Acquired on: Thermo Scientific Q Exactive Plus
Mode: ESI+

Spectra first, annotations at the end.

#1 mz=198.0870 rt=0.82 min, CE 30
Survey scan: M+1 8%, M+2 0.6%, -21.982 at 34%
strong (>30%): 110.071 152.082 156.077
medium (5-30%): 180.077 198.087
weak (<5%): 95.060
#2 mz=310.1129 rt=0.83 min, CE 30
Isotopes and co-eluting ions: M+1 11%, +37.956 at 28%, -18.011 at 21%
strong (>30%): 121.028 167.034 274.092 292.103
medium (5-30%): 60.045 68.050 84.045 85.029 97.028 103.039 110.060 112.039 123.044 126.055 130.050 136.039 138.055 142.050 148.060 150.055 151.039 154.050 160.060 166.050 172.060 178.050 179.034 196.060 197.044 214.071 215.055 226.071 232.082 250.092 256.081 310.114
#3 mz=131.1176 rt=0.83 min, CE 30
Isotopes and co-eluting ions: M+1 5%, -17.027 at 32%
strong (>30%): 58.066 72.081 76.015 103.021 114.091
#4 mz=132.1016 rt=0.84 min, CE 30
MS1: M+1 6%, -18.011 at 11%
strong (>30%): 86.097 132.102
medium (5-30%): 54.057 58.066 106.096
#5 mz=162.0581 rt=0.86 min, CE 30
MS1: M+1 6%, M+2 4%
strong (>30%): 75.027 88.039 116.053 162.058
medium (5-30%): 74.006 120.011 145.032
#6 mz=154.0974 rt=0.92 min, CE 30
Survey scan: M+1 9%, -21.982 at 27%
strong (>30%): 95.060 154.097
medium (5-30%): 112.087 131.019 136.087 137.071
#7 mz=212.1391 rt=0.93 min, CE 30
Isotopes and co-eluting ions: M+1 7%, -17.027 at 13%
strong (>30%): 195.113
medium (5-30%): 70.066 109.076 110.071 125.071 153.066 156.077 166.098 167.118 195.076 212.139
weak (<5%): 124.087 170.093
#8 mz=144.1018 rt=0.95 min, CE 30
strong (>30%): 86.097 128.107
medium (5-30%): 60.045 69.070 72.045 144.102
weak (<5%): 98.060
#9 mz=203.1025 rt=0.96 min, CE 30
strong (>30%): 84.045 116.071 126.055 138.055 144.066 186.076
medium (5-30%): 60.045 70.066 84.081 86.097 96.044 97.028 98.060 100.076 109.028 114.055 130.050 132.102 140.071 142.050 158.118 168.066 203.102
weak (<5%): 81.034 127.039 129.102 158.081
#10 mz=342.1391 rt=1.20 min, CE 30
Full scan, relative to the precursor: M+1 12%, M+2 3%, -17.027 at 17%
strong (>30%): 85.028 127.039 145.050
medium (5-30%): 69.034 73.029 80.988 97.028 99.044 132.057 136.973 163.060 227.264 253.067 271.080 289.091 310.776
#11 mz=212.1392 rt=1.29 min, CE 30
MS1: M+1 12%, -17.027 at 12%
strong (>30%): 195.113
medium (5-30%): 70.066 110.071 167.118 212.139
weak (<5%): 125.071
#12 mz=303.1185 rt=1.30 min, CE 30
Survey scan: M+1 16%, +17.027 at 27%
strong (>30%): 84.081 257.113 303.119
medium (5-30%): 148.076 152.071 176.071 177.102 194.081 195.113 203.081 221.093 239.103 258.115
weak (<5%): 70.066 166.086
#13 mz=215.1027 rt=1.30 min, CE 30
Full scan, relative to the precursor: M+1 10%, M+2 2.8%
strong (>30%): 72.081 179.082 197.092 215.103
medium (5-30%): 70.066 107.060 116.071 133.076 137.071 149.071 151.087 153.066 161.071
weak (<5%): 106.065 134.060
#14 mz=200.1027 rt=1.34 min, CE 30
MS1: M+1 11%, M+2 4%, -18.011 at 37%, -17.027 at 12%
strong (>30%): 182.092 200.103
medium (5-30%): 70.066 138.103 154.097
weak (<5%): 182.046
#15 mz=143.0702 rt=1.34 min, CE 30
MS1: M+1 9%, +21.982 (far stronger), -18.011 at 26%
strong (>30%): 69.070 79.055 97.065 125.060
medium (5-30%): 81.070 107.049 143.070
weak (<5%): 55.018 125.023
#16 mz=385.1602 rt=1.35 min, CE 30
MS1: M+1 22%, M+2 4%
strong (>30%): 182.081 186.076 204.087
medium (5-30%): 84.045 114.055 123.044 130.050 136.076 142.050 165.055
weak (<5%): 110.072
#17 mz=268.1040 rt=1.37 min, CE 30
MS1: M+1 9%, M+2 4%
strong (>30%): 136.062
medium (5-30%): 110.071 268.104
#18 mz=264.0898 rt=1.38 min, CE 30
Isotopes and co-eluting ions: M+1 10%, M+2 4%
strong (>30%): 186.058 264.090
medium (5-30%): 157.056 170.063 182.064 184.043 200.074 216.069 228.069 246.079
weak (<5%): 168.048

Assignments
1 (198.0870): Neutral formula C8H11N3O3 ([M+H]+); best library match N-Acetylhistidine, SMILES O=C(O)C(Cc1c[nH]cn1)NC(C)=O.
2 (310.1129): [M+H]+, C11H19NO9, CC(=O)NC1C(O)CC(O)(C(=O)O)OC1C(O)C(O)CO, N-acetylneuraminate [level 2] Could also be Aceneuramic acid (CC(=O)NC(C(O)CC(=O)C(=O)O)C(O)C(O)C(O)CO).
3 (131.1176): Likely formula C6H14N2O ([M+H]+, ion C6H15N2O+).
Structure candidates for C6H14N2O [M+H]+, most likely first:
- N-acetylputrescine, CC(=O)NCCCCN, p=0.47
- something else, p=0.53
4 (132.1016): Ion formula C6H14NO2+; adduct and structure open.
Structure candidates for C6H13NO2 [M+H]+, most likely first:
- tert-leucine, CC(C)(C)C(N)C(=O)O, p=0.12
- N,N-Diethylglycine, CCN(CC)CC(=O)O, p=0.03
- something else, p=0.85
5 (162.0581): Likely formula C6H11NO2S ([M+H]+, ion C6H12NO2S+). Estimated probability 0.73.
Structure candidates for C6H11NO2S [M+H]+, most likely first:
- S-allyl-L-cysteine, C=CCSCC(N)C(=O)O, p=0.30
- 5-methylthiomorpholine-3-carboxylic acid, CC1CSCC(C(=O)O)N1, p=0.09
- CC1(C)NC(C(=O)O)CS1, p=0.05
- 6-methylthiomorpholine-3-carboxylic acid, CC1CNC(C(=O)O)CS1, p=0.03
- something else, p=0.53
6 (154.0974): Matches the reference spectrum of N-Acetylhistamine. Formula C7H11N3O, ion [M+H]+, structure CC(=O)NCCc1c[nH]cn1.
7 (212.1391): Ion formula C10H18N3O2+; adduct and structure open. Likely class: Carboxylic acids and derivatives.
8 (144.1018): Ion formula C7H14NO2+; adduct and structure open. Estimated probability 1.00.
9 (203.1025): Ion formula C8H15N2O4+; adduct and structure open.
10 (342.1391): Likely formula C12H20O10 ([M+NH4]+, ion C12H24NO10+).
Structure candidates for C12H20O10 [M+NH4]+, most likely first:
- bis-fructose 2',1:2,1'-dianhydride, OCC1OC2(COC3(CO2)OC(CO)C(O)C3O)C(O)C1O, p=0.11
- OCC1OC(O)C(O)C(O)C1OC1OC2COC(C2O)C1O, p=0.10
- OCC1OC2OCC3(OCC(O)C(O)C3O)OC2C(O)C1O, p=0.10
- OCC1OC2OC3C(OC(CO)C(O)C3O)OC2C(O)C1O, p=0.10
- OCC1OC2OCC3(OC(CO)C(O)C3O)OC2C(O)C1O, p=0.09
- something else, p=0.50
11 (212.1392): Ion formula C10H18N3O2+; adduct and structure open.
Structure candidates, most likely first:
- O=C1C2CCCN2C(=O)C2CCCN12 as [M+NH4]+, p=0.17
- NCCCC1NC(=O)C2CCCN2C1=O as [M+H]+, p=0.04
- something else, p=0.79
12 (303.1185): Ion formula C12H19N2O7+; adduct and structure open. Likely class: Carboxylic acids and derivatives.
Structure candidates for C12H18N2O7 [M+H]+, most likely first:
- NC(CCCCN1C(=O)CC(O)(CC(=O)O)C1=O)C(=O)O, p=0.05
- 6-amino-4-(2-amino-2-carboxyethyl)-5-oxonon-3-enedioic acid, NC(CC(=CCC(=O)O)C(=O)C(N)CCC(=O)O)C(=O)O, p=0.04
- NC(CCCCNC(=O)CC(=CC(=O)O)C(=O)O)C(=O)O (in silico), p=0.04
- NC(CCCCNC(=O)C(=CC(=O)O)CC(=O)O)C(=O)O (in silico), p=0.03
- something else, p=0.84
13 (215.1027): Likely formula C9H14N2O4 ([M+H]+, ion C9H15N2O4+).
14 (200.1027): Likely formula C8H13N3O3 ([M+H]+, ion C8H14N3O3+). Estimated probability 0.73.
15 (143.0702): Ion formula C7H11O3+; adduct and structure open. Estimated probability 1.00.
16 (385.1602): Likely formula C17H24N2O8 ([M+H]+, ion C17H25N2O8+). Likely class: Carboxylic acids and derivatives. Estimated probability 0.97.
Structure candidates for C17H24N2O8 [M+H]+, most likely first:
- O=C(CCC(NCC(O)CO)C(=O)O)NC(Cc1ccc(O)cc1)C(=O)O (in silico), p=0.22
- something else, p=0.78
17 (268.1040): [M+H]+ of C10H13N5O4: Adenosine, Nc1ncnc2c1ncn2C1OC(CO)C(O)C1O. Estimated probability 0.92.
Structure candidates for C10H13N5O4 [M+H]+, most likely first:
- Adenosine, Nc1ncnc2c1ncn2C1OC(CO)C(O)C1O, p=0.92
- something else, p=0.08
18 (264.0898): Likely formula C10H17NO5S ([M+H]+, ion C10H18NO5S+).
